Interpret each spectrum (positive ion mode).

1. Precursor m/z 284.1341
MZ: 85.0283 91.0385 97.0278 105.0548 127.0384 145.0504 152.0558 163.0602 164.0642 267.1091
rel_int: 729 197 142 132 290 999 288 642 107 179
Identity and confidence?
Composition C10H22NO8+; not identified further. Observed at 23 s.
Peak assignments: m/z 85.0283 C4H5O2+; m/z 91.0385 C3H7O3+; m/z 97.0278 C5H5O2+; m/z 105.0548 C4H9O3+; m/z 127.0384 C6H7O3+; m/z 145.0504 C6H9O4+; m/z 152.0558 C4H10NO5+; m/z 163.0602 C6H11O5+

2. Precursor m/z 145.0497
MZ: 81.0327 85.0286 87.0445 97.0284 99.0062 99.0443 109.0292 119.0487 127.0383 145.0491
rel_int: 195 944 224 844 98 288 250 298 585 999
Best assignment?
Composition C6H9O4+; not identified further. Observed at 30 s.
Peak assignments: m/z 81.0327 C5H5O+ (CH2O2 + H2O lost); m/z 85.0286 C4H5O2+ (C2H4O2 lost); m/z 87.0445 C4H7O2+ (C2H2O2 lost); m/z 97.0284 C5H5O2+ (CH4O2 lost); m/z 99.0443 C5H7O2+ (CH2O2 lost); m/z 109.0292 C6H5O2+ (2 H2O lost); m/z 127.0383 C6H7O3+ (H2O lost); m/z 145.0491 precursor

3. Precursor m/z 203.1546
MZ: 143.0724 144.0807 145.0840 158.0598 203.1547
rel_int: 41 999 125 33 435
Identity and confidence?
Composition C13H19N2+; not identified further. Class: Indoles and derivatives. Observed at 81 s.
Structure candidates for C13H19N2 [M]+, most likely first: 0.30 N,N,N-trimethyltryptamine, C[N+](C)(C)CCc1c[nH]c2ccccc12; 0.70 other
Peak assignments: m/z 144.0807 C10H10N+ (C3H9N lost); m/z 203.1547 precursor

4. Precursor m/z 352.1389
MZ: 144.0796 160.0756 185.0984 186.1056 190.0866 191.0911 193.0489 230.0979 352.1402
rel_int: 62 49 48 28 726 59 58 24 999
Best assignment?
C17H22NO7+; most likely C17H21NO7 as [M+H]+. No structure assigned. Observed at 83 s.
Structure candidates for C17H21NO7 [M+H]+, most likely first: 0.12 Cn1c(=O)cc(COC2OC(CO)C(O)C(O)C2O)c2ccccc21 (in silico); 0.09 Cn1c(COC2OC(CO)C(O)C(O)C2O)cc(=O)c2ccccc21 (in silico); 0.79 other
Peak assignments: m/z 160.0756 C10H10NO+; m/z 190.0866 C11H12NO2+; m/z 193.0489 C10H9O4+; m/z 352.1402 precursor

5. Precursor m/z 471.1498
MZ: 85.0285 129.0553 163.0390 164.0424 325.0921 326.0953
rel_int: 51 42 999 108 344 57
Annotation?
C21H27O12+; most likely C21H26O12 as [M+H]+. No structure assigned. Observed at 92 s.
Structure candidates for C21H26O12 [M+H]+, most likely first: 0.43 CC1OC(OCC2OC(Oc3ccc4ccc(=O)oc4c3)C(O)C(O)C2O)C(O)C(O)C1O; 0.06 CC1OC(OC2C(Oc3ccc4ccc(=O)oc4c3)OC(CO)C(O)C2O)C(O)C(O)C1O; 0.51 other
Peak assignments: m/z 85.0285 C4H5O2+; m/z 129.0553 C6H9O3+; m/z 163.0390 C9H7O3+; m/z 325.0921 C15H17O8+

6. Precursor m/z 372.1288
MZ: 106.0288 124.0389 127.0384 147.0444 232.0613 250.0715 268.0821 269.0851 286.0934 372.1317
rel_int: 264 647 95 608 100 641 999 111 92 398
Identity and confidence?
C16H22NO9+; most likely C16H21NO9 as [M+H]+. No structure assigned. Observed at 93 s.
Structure candidates for C16H21NO9 [M+H]+, most likely first: 0.13 CC(C)(OC1OC(COC(=O)c2cccnc2)C(O)C(O)C1O)C(=O)O (in silico); 0.87 other
Peak assignments: m/z 106.0288 C6H4NO+; m/z 124.0389 C6H6NO2+; m/z 127.0384 C6H7O3+; m/z 147.0444 C9H7O2+; m/z 250.0715 C12H12NO5+; m/z 268.0821 C12H14NO6+; m/z 286.0934 C12H16NO7+ (C4H6O2 lost); m/z 372.1317 precursor

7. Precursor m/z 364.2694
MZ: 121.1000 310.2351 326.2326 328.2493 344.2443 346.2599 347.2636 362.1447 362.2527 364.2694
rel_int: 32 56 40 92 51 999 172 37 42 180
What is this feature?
C18H38NO6+; most likely C18H37NO6 as [M+H]+. No structure assigned. Observed at 95 s.
Structure candidates for C18H37NO6 [M+H]+, most likely first: 0.11 OCCCC(O)CCCCCCCCC(O)C1NC(CO)C(O)C1O; 0.04 OCCCC(O)C(O)CCCCCCCCC1NC(CO)C(O)C1O; 0.04 OCCCCC(O)CCCCCCCC(O)C1NC(CO)C(O)C1O (in silico); 0.81 other
Peak assignments: m/z 328.2493 C18H34NO4+ (2 H2O lost); m/z 346.2599 C18H36NO5+ (H2O lost); m/z 364.2694 precursor

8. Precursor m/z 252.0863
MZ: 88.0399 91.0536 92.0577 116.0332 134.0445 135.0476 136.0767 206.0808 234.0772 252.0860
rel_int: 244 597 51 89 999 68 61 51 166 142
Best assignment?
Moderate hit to Phenylacetylaspartic acid, O=C(O)CC(NC(=O)Cc1ccccc1)C(=O)O; C12H13NO5 as [M+H]+. The formula is firmer than the structure. Class: Organic acids and derivatives > Carboxylic acids and derivatives. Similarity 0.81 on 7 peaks. Observed at 100 s.
Peak assignments: m/z 88.0399 C3H6NO2+; m/z 91.0536 C7H7+; m/z 116.0332 C4H6NO3+; m/z 134.0445 C4H8NO4+; m/z 206.0808 C11H12NO3+ (CH2O2 lost); m/z 234.0772 C12H12NO4+ (H2O lost); m/z 252.0860 precursor

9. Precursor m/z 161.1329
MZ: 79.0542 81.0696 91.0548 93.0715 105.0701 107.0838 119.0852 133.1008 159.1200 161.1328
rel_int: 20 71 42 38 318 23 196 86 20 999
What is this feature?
Composition C12H17+; not identified further. Observed at 106 s.
Peak assignments: m/z 79.0542 C6H7+ (C6H10 lost); m/z 81.0696 C6H9+ (C6H8 lost); m/z 91.0548 C7H7+ (C5H10 lost); m/z 105.0701 C8H9+ (C4H8 lost); m/z 119.0852 C9H11+ (C3H6 lost); m/z 133.1008 C10H13+ (C2H4 lost); m/z 161.1328 precursor

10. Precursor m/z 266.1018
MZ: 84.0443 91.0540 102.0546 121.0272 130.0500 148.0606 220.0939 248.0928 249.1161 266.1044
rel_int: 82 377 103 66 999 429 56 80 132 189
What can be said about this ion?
C13H15NO5, [M+H]+: N-Phenylacetylglutamic acid or an isomer (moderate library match). O=C(O)CCC(NC(=O)Cc1ccccc1)C(=O)O. Class: Organic acids and derivatives / Carboxylic acids and derivatives. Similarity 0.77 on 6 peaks. Observed at 112 s.
Peak assignments: m/z 84.0443 C4H6NO+; m/z 91.0540 C7H7+; m/z 102.0546 C4H8NO2+; m/z 130.0500 C5H8NO3+; m/z 148.0606 C5H10NO4+; m/z 266.1044 precursor

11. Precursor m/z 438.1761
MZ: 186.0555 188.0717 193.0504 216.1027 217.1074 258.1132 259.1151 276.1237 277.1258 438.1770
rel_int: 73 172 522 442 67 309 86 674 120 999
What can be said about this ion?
C21H28NO9+; most likely C21H27NO9 as [M+H]+. No structure assigned. Observed at 113 s.
Peak assignments: m/z 186.0555 C11H8NO2+; m/z 193.0504 C10H9O4+; m/z 216.1027 C13H14NO2+; m/z 258.1132 C15H16NO3+; m/z 276.1237 C15H18NO4+; m/z 438.1770 precursor

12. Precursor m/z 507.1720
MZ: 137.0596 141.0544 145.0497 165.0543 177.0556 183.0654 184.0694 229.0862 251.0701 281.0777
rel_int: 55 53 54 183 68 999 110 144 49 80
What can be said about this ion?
C21H31O14+; most likely C21H30O14 as [M+H]+. No structure assigned. Class: Organooxygen compounds. Observed at 119 s.
Peak assignments: m/z 137.0596 C8H9O2+; m/z 141.0544 C7H9O3+; m/z 145.0497 C6H9O4+; m/z 165.0543 C9H9O3+; m/z 177.0556 C10H9O3+; m/z 183.0654 C9H11O4+; m/z 229.0862 C14H13O3+; m/z 251.0701 C16H11O3+

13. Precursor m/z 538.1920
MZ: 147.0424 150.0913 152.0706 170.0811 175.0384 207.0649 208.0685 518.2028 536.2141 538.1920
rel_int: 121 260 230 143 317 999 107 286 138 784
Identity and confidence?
C25H32NO12+; most likely C25H31NO12 as [M+H]+. No structure assigned. Observed at 121 s.
Structure candidates for C25H31NO12 [M+H]+, most likely first: 0.18 COc1cc(C=CC(=O)OCC2OC(OCc3cnc(C)c(O)c3CO)C(O)C(O)C2O)cc(OC)c1O (in silico); 0.82 other
Peak assignments: m/z 150.0913 C9H12NO+; m/z 152.0706 C8H10NO2+; m/z 170.0811 C8H12NO3+; m/z 175.0384 C10H7O3+; m/z 207.0649 C11H11O4+; m/z 538.1920 precursor

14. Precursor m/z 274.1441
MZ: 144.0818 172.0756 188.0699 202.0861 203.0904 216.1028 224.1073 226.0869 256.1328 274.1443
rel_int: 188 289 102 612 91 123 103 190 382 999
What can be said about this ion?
C16H20NO3+; most likely C16H19NO3 as [M+H]+. No structure assigned. Class: Quinolines and derivatives. Observed at 122 s.
Structure candidates, most likely first: 0.14 COc1c(CC2OC2(C)C)c(=O)n(C)c2ccccc12 as [M+H]+; 0.11 Edulinine, COc1c(CC(O)C(C)(C)O)c(=O)n(C)c2ccccc12 as [M+H-H2O]+; 0.11 Orijanone, COc1c(CC(=O)C(C)C)c(=O)n(C)c2ccccc12 as [M+H]+; 0.06 COc1c2c(nc3c(C)cccc13)OC(C(C)(C)O)C2 as [M+H]+ (in silico); 0.58 other
Peak assignments: m/z 172.0756 C11H10NO+; m/z 188.0699 C11H10NO2+ (C5H10O lost); m/z 202.0861 C12H12NO2+ (C4H8O lost); m/z 216.1028 C13H14NO2+ (C3H6O lost); m/z 224.1073 C15H14NO+ (CH6O2 lost); m/z 226.0869 C14H12NO2+ (C2H8O lost); m/z 256.1328 C16H18NO2+ (H2O lost); m/z 274.1443 precursor

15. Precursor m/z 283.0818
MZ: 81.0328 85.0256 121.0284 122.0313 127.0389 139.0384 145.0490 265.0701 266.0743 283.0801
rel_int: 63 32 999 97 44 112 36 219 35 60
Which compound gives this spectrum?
Composition C13H15O7+; not identified further. Observed at 128 s.
Peak assignments: m/z 81.0328 C5H5O+; m/z 121.0284 C7H5O2+; m/z 127.0389 C6H7O3+; m/z 139.0384 C7H7O3+; m/z 265.0701 C13H13O6+ (H2O lost); m/z 283.0801 precursor

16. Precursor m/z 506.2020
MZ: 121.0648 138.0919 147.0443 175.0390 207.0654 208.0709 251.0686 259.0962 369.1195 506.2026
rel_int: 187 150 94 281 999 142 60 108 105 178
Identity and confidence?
C25H32NO10+; most likely C25H31NO10 as [M+H]+. No structure assigned. Observed at 130 s.
Structure candidates for C25H31NO10 [M+H]+, most likely first: 0.19 COc1cc(C=CC(=O)OCC2OC(Oc3ccc(CCN)cc3)C(O)C(O)C2O)cc(OC)c1O (in silico); 0.81 other
Peak assignments: m/z 121.0648 C8H9O+; m/z 138.0919 C8H12NO+; m/z 147.0443 C9H7O2+; m/z 175.0390 C10H7O3+; m/z 207.0654 C11H11O4+; m/z 259.0962 C15H15O4+; m/z 369.1195 C17H21O9+; m/z 506.2026 precursor

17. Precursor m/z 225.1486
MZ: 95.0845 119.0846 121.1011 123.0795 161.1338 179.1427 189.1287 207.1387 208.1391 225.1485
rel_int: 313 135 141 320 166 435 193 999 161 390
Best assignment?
C13H21O3+; most likely C13H20O3 as [M+H]+. No structure assigned. Observed at 131 s.
Peak assignments: m/z 95.0845 C7H11+; m/z 119.0846 C9H11+; m/z 121.1011 C9H13+; m/z 123.0795 C8H11O+; m/z 179.1427 C12H19O+ (CH2O2 lost); m/z 207.1387 C13H19O2+ (H2O lost); m/z 225.1485 precursor

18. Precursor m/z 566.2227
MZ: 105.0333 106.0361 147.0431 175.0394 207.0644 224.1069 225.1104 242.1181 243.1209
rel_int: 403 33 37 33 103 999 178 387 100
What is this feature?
Composition C27H36NO12+; not identified further. Observed at 140 s.
Peak assignments: m/z 105.0333 C7H5O+; m/z 207.0644 C11H11O4+; m/z 224.1069 C15H14NO+; m/z 242.1181 C15H16NO2+

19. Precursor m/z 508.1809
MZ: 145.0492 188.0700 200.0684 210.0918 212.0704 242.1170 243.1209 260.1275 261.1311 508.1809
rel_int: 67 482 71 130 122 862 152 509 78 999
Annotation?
C24H30NO11+; most likely C24H29NO11 as [M+H]+. No structure assigned. Class: Quinolines and derivatives. Observed at 143 s.
Peak assignments: m/z 145.0492 C6H9O4+; m/z 188.0700 C11H10NO2+; m/z 210.0918 C14H12NO+; m/z 212.0704 C13H10NO2+; m/z 242.1170 C15H16NO2+; m/z 260.1275 C15H18NO3+; m/z 508.1809 precursor

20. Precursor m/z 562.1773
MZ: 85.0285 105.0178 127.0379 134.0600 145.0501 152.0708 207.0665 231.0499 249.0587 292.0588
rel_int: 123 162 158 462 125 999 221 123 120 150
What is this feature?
C23H32NO15+; most likely C23H31NO15 as [M+H]+. No structure assigned. Observed at 147 s.
Peak assignments: m/z 85.0285 C4H5O2+; m/z 105.0178 C3H5O4+; m/z 134.0600 C8H8NO+; m/z 145.0501 C6H9O4+; m/z 152.0708 C8H10NO2+; m/z 231.0499 C9H11O7+; m/z 292.0588 C17H10NO4+

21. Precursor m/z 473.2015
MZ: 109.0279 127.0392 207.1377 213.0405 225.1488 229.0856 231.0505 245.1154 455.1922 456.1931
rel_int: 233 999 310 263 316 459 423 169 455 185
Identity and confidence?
Composition C22H33O11+; not identified further. Observed at 157 s.
Peak assignments: m/z 109.0279 C6H5O2+; m/z 127.0392 C6H7O3+; m/z 207.1377 C13H19O2+; m/z 213.0405 C9H9O6+; m/z 225.1488 C13H21O3+; m/z 229.0856 C14H13O3+; m/z 231.0505 C9H11O7+; m/z 455.1922 C22H31O10+ (H2O lost)

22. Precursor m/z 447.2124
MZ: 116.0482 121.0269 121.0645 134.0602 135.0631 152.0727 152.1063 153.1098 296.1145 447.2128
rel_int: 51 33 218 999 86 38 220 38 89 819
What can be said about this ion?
C23H31N2O7+; most likely C23H30N2O7 as [M+H]+. No structure assigned. Class: Benzene and substituted derivatives. Observed at 158 s.
Structure candidates for C23H30N2O7 [M+H]+, most likely first: 0.18 CNCCc1ccc(OC2OC(COC(=O)c3ccccc3NC)C(O)C(O)C2O)cc1 (in silico); 0.82 other
Peak assignments: m/z 121.0645 C8H9O+; m/z 134.0602 C8H8NO+; m/z 152.1063 C9H14NO+; m/z 296.1145 C14H18NO6+; m/z 447.2128 precursor

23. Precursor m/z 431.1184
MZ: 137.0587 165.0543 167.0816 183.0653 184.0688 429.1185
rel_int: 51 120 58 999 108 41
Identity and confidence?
C18H23O12+; most likely C18H22O12 as [M+H]+. No structure assigned. Class: Organooxygen compounds. Observed at 160 s.
Peak assignments: m/z 137.0587 C8H9O2+; m/z 165.0543 C9H9O3+; m/z 183.0653 C9H11O4+

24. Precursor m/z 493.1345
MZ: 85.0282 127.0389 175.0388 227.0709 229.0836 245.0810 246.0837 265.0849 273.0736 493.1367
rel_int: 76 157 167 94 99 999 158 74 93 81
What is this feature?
Composition C23H25O12+; not identified further. Observed at 171 s.
Peak assignments: m/z 85.0282 C4H5O2+; m/z 127.0389 C6H7O3+; m/z 175.0388 C10H7O3+; m/z 227.0709 C14H11O3+; m/z 245.0810 C14H13O4+; m/z 265.0849 C17H13O3+; m/z 493.1367 precursor

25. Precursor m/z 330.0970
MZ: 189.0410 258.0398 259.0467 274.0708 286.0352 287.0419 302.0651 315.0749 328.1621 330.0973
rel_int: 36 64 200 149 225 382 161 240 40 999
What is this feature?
C17H16NO6+; most likely C17H15NO6 as [M+H]+. No structure assigned. Observed at 174 s.
Peak assignments: m/z 258.0398 C13H8NO5+ (C4H8O lost); m/z 259.0467 C13H9NO5+•; m/z 274.0708 C14H12NO5+ (C3H4O lost); m/z 286.0352 C14H8NO6+ (C3H8 lost); m/z 287.0419 C14H9NO6+•; m/z 302.0651 C15H12NO6+ (C2H4 lost); m/z 315.0749 C16H13NO6+•; m/z 330.0973 precursor

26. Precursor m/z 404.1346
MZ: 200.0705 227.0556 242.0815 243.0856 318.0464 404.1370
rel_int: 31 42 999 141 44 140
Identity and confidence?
C20H22NO8+; most likely C20H21NO8 as [M+H]+. No structure assigned. Class: Quinolines and derivatives. Observed at 183 s.
Structure candidates for C20H21NO8 [M+H]+, most likely first: 0.15 Cn1c2ccccc2c(=O)c2c(O)cc(OC3OC(CO)C(O)C(O)C3O)cc21 (in silico); 0.08 CC1OC2=CC(=O)C=CC2=Nc2ccc(OC3OC(CO)C(O)C(O)C3O)cc21; 0.77 other
Peak assignments: m/z 227.0556 C10H11O6+; m/z 242.0815 C14H12NO3+; m/z 404.1370 precursor

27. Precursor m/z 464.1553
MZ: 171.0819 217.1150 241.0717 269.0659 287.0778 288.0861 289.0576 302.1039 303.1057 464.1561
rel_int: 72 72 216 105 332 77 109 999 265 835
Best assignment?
C22H26NO10+; most likely C22H25NO10 as [M+H]+. No structure assigned. Class: Quinolines and derivatives. Observed at 185 s.
Peak assignments: m/z 241.0717 C11H13O6+; m/z 269.0659 C12H13O7+; m/z 287.0778 C15H13NO5+•; m/z 288.0861 C15H14NO5+; m/z 289.0576 C14H11NO6+•; m/z 302.1039 C16H16NO5+; m/z 464.1561 precursor

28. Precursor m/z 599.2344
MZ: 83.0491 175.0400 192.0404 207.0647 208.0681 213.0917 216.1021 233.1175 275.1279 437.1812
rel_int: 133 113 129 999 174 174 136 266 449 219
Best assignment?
Composition C28H39O14+; not identified further. Observed at 186 s.
Peak assignments: m/z 83.0491 C5H7O+; m/z 207.0647 C11H11O4+; m/z 213.0917 C14H13O2+; m/z 233.1175 C14H17O3+; m/z 275.1279 C16H19O4+; m/z 437.1812 C22H29O9+

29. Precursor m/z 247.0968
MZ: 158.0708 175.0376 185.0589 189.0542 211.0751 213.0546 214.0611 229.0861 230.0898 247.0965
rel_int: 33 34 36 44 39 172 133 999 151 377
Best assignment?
Composition C14H15O4+; not identified further. Class: Coumarins and derivatives. Observed at 187 s.
Peak assignments: m/z 189.0542 C11H9O3+ (C3H6O lost); m/z 213.0546 C13H9O3+ (CH6O lost); m/z 214.0611 C13H10O3+•; m/z 229.0861 C14H13O3+ (H2O lost); m/z 247.0965 precursor

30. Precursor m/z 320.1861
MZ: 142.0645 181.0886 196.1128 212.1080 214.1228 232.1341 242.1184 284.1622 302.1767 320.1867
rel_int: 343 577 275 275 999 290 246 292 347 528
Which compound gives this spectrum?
C18H26NO4+; most likely C18H25NO4 as [M+H]+. No structure assigned. Class: Indoles and derivatives. Observed at 187 s.
Peak assignments: m/z 142.0645 C10H8N+; m/z 214.1228 C14H16NO+; m/z 232.1341 C14H18NO2+ (C4H8O2 lost); m/z 242.1184 C15H16NO2+ (C3H10O2 lost); m/z 302.1767 C18H24NO3+ (H2O lost); m/z 320.1867 precursor

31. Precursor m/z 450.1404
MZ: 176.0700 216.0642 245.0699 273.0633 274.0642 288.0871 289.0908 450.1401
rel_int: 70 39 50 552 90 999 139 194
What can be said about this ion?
C21H24NO10+; most likely C21H23NO10 as [M+H]+. No structure assigned. Observed at 190 s.
Peak assignments: m/z 176.0700 C10H10NO2+; m/z 273.0633 C14H11NO5+•; m/z 288.0871 C15H14NO5+; m/z 450.1401 precursor

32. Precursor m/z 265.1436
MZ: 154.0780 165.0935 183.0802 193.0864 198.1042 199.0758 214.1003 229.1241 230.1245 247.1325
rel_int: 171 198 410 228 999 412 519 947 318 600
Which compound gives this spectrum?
C15H21O4+; most likely C15H20O4 as [M+H]+. No structure assigned. Observed at 192 s.
Peak assignments: m/z 154.0780 C12H10+•; m/z 183.0802 C13H11O+ (C2H10O3 lost); m/z 193.0864 C11H13O3+ (C4H8O lost); m/z 198.1042 C14H14O+•; m/z 199.0758 C13H11O2+ (C2H10O2 lost); m/z 247.1325 C15H19O3+ (H2O lost)

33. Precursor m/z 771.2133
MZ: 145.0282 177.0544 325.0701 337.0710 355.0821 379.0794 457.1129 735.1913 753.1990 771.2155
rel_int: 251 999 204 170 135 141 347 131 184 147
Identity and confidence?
Composition C37H39O18+; not identified further. Observed at 195 s.
Peak assignments: m/z 145.0282 C9H5O2+; m/z 177.0544 C10H9O3+; m/z 325.0701 C18H13O6+; m/z 337.0710 C19H13O6+; m/z 355.0821 C19H15O7+; m/z 379.0794 C21H15O7+; m/z 457.1129 C23H21O10+; m/z 735.1913 C37H35O16+ (2 H2O lost); m/z 753.1990 C37H37O17+ (H2O lost); m/z 771.2155 precursor

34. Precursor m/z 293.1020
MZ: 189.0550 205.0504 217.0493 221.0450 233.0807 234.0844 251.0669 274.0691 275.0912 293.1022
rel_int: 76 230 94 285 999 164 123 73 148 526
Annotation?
C15H17O6+; most likely C15H16O6 as [M+H]+. No structure assigned. Class: Coumarins and derivatives. Observed at 196 s.
Structure candidates for C15H16O6 [M+H]+, most likely first: 0.32 Grandmarin, COc1cc2c(c3oc(=O)ccc13)C(O)C(O)C(C)(C)O2; 0.68 other
Peak assignments: m/z 189.0550 C11H9O3+; m/z 205.0504 C11H9O4+ (C4H8O2 lost); m/z 217.0493 C12H9O4+ (C3H8O2 lost); m/z 221.0450 C11H9O5+ (C4H8O lost); m/z 233.0807 C13H13O4+ (C2H4O2 lost); m/z 275.0912 C15H15O5+ (H2O lost); m/z 293.1022 precursor

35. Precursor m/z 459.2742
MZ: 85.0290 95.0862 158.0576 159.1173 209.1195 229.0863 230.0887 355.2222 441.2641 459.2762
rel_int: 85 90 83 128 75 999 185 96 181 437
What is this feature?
Composition C27H39O6+; not identified further. Observed at 203 s.
Peak assignments: m/z 85.0290 C4H5O2+; m/z 95.0862 C7H11+; m/z 159.1173 C12H15+; m/z 229.0863 C14H13O3+; m/z 441.2641 C27H37O5+ (H2O lost); m/z 459.2762 precursor

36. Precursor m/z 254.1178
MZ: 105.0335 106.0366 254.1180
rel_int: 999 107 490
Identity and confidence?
Composition C16H16NO2+; not identified further. Observed at 203 s.
Peak assignments: m/z 105.0335 C7H5O+; m/z 254.1180 precursor

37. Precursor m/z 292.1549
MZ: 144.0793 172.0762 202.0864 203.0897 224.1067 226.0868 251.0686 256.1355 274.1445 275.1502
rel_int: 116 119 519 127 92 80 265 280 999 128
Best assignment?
C16H22NO4+; most likely C16H21NO4 as [M+H]+. No structure assigned. Class: Quinolines and derivatives. Observed at 204 s.
Structure candidates for C16H21NO4 [M+H]+, most likely first: 0.48 Edulinine, COc1c(CC(O)C(C)(C)O)c(=O)n(C)c2ccccc12; 0.52 other
Peak assignments: m/z 172.0762 C11H10NO+; m/z 202.0864 C12H12NO2+ (C4H10O2 lost); m/z 224.1067 C15H14NO+ (CH8O3 lost); m/z 226.0868 C14H12NO2+ (C2H10O2 lost); m/z 274.1445 C16H20NO3+ (H2O lost)

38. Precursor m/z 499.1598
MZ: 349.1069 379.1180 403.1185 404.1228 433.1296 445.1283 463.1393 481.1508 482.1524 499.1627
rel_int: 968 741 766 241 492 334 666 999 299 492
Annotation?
C26H27O10+; most likely C26H26O10 as [M+H]+. No structure assigned. Observed at 208 s.
Peak assignments: m/z 349.1069 C21H17O5+; m/z 379.1180 C22H19O6+; m/z 403.1185 C24H19O6+ (C2H8O4 lost); m/z 433.1296 C25H21O7+ (CH6O3 lost); m/z 445.1283 C26H21O7+ (3 H2O lost); m/z 463.1393 C26H23O8+ (2 H2O lost); m/z 481.1508 C26H25O9+ (H2O lost); m/z 499.1627 precursor

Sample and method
Organism: Citrus sinensis
MS platform: maXis 4G
Preparation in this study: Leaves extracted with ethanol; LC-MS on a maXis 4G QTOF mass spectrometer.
Material: leaf
Extract: ethanol
Method: maXis 4G LC-MS
Data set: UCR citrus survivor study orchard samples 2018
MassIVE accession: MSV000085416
